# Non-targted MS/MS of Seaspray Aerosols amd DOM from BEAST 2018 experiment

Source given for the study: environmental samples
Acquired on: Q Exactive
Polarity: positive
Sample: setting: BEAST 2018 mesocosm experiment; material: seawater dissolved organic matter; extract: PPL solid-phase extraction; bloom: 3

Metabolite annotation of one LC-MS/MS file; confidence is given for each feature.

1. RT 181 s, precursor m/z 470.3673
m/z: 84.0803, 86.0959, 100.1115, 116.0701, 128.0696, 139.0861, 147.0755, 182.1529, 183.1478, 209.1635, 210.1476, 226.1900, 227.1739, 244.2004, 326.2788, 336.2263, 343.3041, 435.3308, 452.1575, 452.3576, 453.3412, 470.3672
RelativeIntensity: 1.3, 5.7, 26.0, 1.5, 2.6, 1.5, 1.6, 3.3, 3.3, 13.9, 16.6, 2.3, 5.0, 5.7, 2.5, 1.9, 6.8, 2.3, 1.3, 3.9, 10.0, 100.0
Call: Ion C24H48N5O4+, likely [M+H]+ of C24H47N5O4; structure open.
Fragment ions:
  470.3672 = C24H48N5O4+ precursor
  453.3412 = C24H45N4O4+ (NH3 lost)
  452.3576 = C24H46N5O3+ (H2O lost)
  435.3308 = C24H43N4O3+ (H2O + NH3 lost)
  343.3041 = C18H39N4O2+
  326.2788 = C18H36N3O2+
  244.2004 = C12H26N3O2+
  227.1739 = C12H23N2O2+
  226.1900 = C12H24N3O+
  210.1476 = C12H20NO2+
  209.1635 = C12H21N2O+
  183.1478 = C10H19N2O+
  182.1529 = C11H20NO+
  147.0755 = C5H11N2O3+
  139.0861 = C7H11N2O+
  128.0696 = C6H10NO2+
  116.0701 = C5H10NO2+
  100.1115 = C6H14N+
  86.0959 = C5H12N+
  84.0803 = C5H10N+

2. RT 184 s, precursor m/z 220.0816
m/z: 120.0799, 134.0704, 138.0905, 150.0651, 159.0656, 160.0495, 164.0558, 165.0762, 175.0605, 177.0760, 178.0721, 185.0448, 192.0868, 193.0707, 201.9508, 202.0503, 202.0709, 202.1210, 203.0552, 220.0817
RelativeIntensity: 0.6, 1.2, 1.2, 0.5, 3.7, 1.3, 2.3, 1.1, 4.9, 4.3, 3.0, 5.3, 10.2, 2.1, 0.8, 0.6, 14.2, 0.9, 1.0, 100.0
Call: Level 2: C9H9N5O2 | [M+H]+ | Nc1nc(=O)c2nc(C(=O)CC)cnc2[nH]1.
Fragment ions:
  220.0817 = C9H10N5O2+ precursor
  203.0552 = C9H7N4O2+ (NH3 lost)
  202.0709 = C9H8N5O+ (H2O lost)
  193.0707 = C8H9N4O2+ (HCN lost)
  192.0868 = C8H10N5O+ (CO lost)
  185.0448 = C9H5N4O+ (H2O + NH3 lost)
  178.0721 = C7H8N5O+ (C2H2O lost)
  177.0760 = C8H9N4O+ (HNCO lost)
  175.0605 = C8H7N4O+ (CH3NO lost)
  165.0762 = C7H9N4O+ (C2HNO lost)
  164.0558 = C6H6N5O+ (C3H4O lost)
  160.0495 = C8H6N3O+ (CH4N2O lost)
  159.0656 = C8H7N4+ (CH3NO2 lost)
  150.0651 = C7H8N3O+ (C2H2N2O lost)
  134.0704 = C7H8N3+ (C2H2N2O2 lost)

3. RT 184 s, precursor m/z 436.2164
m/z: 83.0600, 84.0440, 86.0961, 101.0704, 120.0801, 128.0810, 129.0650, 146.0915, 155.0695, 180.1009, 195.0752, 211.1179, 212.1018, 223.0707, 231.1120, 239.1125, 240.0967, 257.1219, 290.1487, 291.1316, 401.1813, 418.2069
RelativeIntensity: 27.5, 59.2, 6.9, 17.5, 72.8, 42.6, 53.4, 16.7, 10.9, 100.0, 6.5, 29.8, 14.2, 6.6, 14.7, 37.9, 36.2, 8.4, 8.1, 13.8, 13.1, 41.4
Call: Ion C20H30N5O6+, likely [M+H]+ of C20H29N5O6; structure open. Likely class: Polypeptides.
Chance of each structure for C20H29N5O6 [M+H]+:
  COC(=O)C(Cc1ccccc1)NC(=O)C(CCC(N)=O)NC(=O)C(N)CCC(N)=O (in silico): 0.10
  not listed: 0.90
Fragment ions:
  418.2069 = C20H28N5O5+ (H2O lost)
  291.1316 = C15H19N2O4+
  290.1487 = C15H20N3O3+
  257.1219 = C10H17N4O4+
  240.0967 = C10H14N3O4+
  239.1125 = C10H15N4O3+
  231.1120 = C13H15N2O2+
  223.0707 = C10H11N2O4+
  212.1018 = C9H14N3O3+
  211.1179 = C9H15N4O2+
  195.0752 = C9H11N2O3+
  180.1009 = C10H14NO2+
  155.0695 = C8H11O3+
  146.0915 = C5H12N3O2+
  129.0650 = C5H9N2O2+
  128.0810 = C5H10N3O+
  120.0801 = C8H10N+
  101.0704 = C4H9N2O+
  86.0961 = C5H12N+
  84.0440 = C4H6NO+
  83.0600 = C4H7N2+

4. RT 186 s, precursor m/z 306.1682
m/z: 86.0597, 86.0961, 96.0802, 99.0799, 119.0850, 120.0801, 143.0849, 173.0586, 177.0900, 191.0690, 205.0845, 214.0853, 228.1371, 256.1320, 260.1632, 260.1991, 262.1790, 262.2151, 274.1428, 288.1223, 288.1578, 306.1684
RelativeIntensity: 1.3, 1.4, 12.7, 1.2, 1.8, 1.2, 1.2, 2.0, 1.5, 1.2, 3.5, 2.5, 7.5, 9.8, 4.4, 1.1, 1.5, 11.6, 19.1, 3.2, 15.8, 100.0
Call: Ion C17H24NO4+, likely [M+H]+ of C17H23NO4; structure open.
Chance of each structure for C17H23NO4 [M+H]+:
  COC1CC=C2CCN3CCCC4(O)COC(=O)C=C4C23C1: 0.24
  COC1CC=C2CCN3CCCC4(CO)OC(=O)C=C4C23C1: 0.05
  not listed: 0.71
Fragment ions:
  306.1684 = C17H24NO4+ precursor
  288.1578 = C17H22NO3+ (H2O lost)
  274.1428 = C16H20NO3+ (CH4O lost)
  262.1790 = C16H24NO2+ (CO2 lost)
  260.1632 = C16H22NO2+ (CH2O2 lost)
  256.1320 = C16H18NO2+ (CH6O2 lost)
  228.1371 = C15H18NO+ (C2H6O3 lost)
  205.0845 = C12H13O3+
  191.0690 = C11H11O3+
  177.0900 = C11H13O2+
  173.0586 = C11H9O2+
  143.0849 = C11H11+
  120.0801 = C8H10N+
  119.0850 = C9H11+
  99.0799 = C6H11O+
  96.0802 = C6H10N+
  86.0961 = C5H12N+
  86.0597 = C4H8NO+

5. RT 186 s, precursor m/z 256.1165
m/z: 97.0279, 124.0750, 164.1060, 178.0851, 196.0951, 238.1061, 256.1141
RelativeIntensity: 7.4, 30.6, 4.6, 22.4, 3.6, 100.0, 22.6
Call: Ion C12H18NO5+, likely [M+H]+ of C12H17NO5; structure open.
Chance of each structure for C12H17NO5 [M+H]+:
  Rubrobramide, CC(C)CC12NC(=O)C3(O)C(=O)CC(C)(OC13)O2: 0.23
  CCC(C)C12NC(=O)C3(O)C(=O)CC(C)(OC31)O2: 0.04
  COC(=O)CCC1C(=O)NC2(C)OC(=O)CC12C: 0.04
  not listed: 0.69
Fragment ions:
  256.1141 = C12H18NO5+ precursor
  238.1061 = C12H16NO4+ (H2O lost)
  178.0851 = C10H12NO2+ (C2H6O3 lost)
  164.1060 = C10H14NO+ (C2H4O4 lost)
  124.0750 = C7H10NO+
  97.0279 = C5H5O2+

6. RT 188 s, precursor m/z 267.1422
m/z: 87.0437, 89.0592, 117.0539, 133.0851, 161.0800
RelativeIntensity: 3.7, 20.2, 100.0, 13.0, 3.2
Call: Ion formula C11H23O7+; adduct and structure open.
Fragment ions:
  133.0851 = C6H13O3+
  117.0539 = C5H9O3+
  89.0592 = C4H9O2+

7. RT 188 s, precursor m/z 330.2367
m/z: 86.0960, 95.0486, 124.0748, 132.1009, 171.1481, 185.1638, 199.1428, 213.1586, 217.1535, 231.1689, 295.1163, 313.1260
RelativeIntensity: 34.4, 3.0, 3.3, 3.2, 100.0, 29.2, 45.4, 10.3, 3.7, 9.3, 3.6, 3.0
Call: Ion C16H32N3O4+, likely [M+H]+ of C16H31N3O4; structure open.
Chance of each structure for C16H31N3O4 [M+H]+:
  Val-Val-Ile, CCC(C)C(NC(=O)C(NC(=O)C(N)C(C)C)C(C)C)C(=O)O: 0.25
  Val-Val-Leu, CC(C)CC(NC(=O)C(NC(=O)C(N)C(C)C)C(C)C)C(=O)O: 0.16
  not listed: 0.59
Fragment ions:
  231.1689 = C11H23N2O3+ (C5H9NO lost)
  213.1586 = C11H21N2O2+
  199.1428 = C10H19N2O2+
  185.1638 = C10H21N2O+
  171.1481 = C9H19N2O+
  86.0960 = C5H12N+

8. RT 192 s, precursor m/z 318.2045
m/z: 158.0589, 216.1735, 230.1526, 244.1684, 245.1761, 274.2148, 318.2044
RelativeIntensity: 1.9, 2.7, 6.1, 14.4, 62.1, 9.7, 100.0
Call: Ion formula C19H28NO3+; adduct and structure open.
Fragment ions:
  318.2044 = C19H28NO3+ precursor
  274.2148 = C18H28NO+ (CO2 lost)
  245.1761 = C16H23NO+•
  244.1684 = C16H22NO+ (C3H6O2 lost)
  230.1526 = C15H20NO+ (C4H8O2 lost)
  216.1735 = C15H22N+

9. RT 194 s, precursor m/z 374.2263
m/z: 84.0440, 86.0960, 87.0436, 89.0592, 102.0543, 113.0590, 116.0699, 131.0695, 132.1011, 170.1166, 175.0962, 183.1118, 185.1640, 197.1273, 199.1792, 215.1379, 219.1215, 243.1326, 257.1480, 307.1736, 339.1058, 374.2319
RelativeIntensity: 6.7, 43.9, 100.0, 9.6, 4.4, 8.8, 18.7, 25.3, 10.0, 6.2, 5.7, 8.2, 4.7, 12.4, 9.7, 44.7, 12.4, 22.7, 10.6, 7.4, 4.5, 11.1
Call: Ion C17H32N3O6+, likely [M+H]+ of C17H31N3O6; structure open.
Fragment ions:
  257.1480 = C12H21N2O4+
  243.1326 = C11H19N2O4+
  219.1215 = C10H19O5+
  215.1379 = C10H19N2O3+
  199.1792 = C11H23N2O+
  197.1273 = C10H17N2O2+
  185.1640 = C10H21N2O+
  183.1118 = C9H15N2O2+
  175.0962 = C8H15O4+
  170.1166 = C9H16NO2+
  132.1011 = C6H14NO2+
  131.0695 = C6H11O3+
  116.0699 = C5H10NO2+
  113.0590 = C6H9O2+
  102.0543 = C4H8NO2+
  89.0592 = C4H9O2+
  87.0436 = C4H7O2+
  86.0960 = C5H12N+
  84.0440 = C4H6NO+

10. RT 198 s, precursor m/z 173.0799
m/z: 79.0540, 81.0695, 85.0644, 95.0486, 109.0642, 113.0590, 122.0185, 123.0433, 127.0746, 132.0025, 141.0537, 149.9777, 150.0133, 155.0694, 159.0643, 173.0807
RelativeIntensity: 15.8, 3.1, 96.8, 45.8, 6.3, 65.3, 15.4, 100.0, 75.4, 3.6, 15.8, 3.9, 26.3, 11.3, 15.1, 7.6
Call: Ion formula C8H13O4+; adduct and structure open.
Fragment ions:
  173.0807 = C8H13O4+ precursor
  159.0643 = C7H11O4+ (CH2 lost)
  155.0694 = C8H11O3+ (H2O lost)
  141.0537 = C7H9O3+ (CH4O lost)
  127.0746 = C7H11O2+ (CH2O2 lost)
  123.0433 = C7H7O2+ (CH6O2 lost)
  113.0590 = C6H9O2+ (C2H4O2 lost)
  109.0642 = C7H9O+ (CH2O2 + H2O lost)
  95.0486 = C6H7O+ (C2H6O3 lost)
  85.0644 = C5H9O+ (C3H4O3 lost)
  79.0540 = C6H7+ (C2H6O4 lost)

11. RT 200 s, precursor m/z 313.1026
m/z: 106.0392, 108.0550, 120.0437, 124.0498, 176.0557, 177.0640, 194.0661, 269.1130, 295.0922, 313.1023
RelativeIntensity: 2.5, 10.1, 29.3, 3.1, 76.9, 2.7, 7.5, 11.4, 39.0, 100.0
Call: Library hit: Pteroic acid; C14H12N6O3; [M+H]+; Nc1nc(=O)c2nc(CNc3ccc(C(=O)O)cc3)cnc2[nH]1. A positional isomer or stereoisomer could give the same spectrum.
Fragment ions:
  313.1023 = C14H13N6O3+ precursor
  295.0922 = C14H11N6O2+ (H2O lost)
  269.1130 = C13H13N6O+ (CO2 lost)
  194.0661 = C7H8N5O2+
  177.0640 = C9H9N2O2+
  176.0557 = C7H6N5O+
  120.0437 = C7H6NO+
  108.0550 = C5H6N3+
  106.0392 = C5H4N3+

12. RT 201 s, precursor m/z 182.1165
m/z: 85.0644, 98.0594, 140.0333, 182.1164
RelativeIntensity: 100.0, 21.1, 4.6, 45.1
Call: Ion formula C10H16NO2+; adduct and structure open.
Fragment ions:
  182.1164 = C10H16NO2+ precursor
  98.0594 = C5H8NO+ (C5H8O lost)
  85.0644 = C5H9O+ (C5H7NO lost)
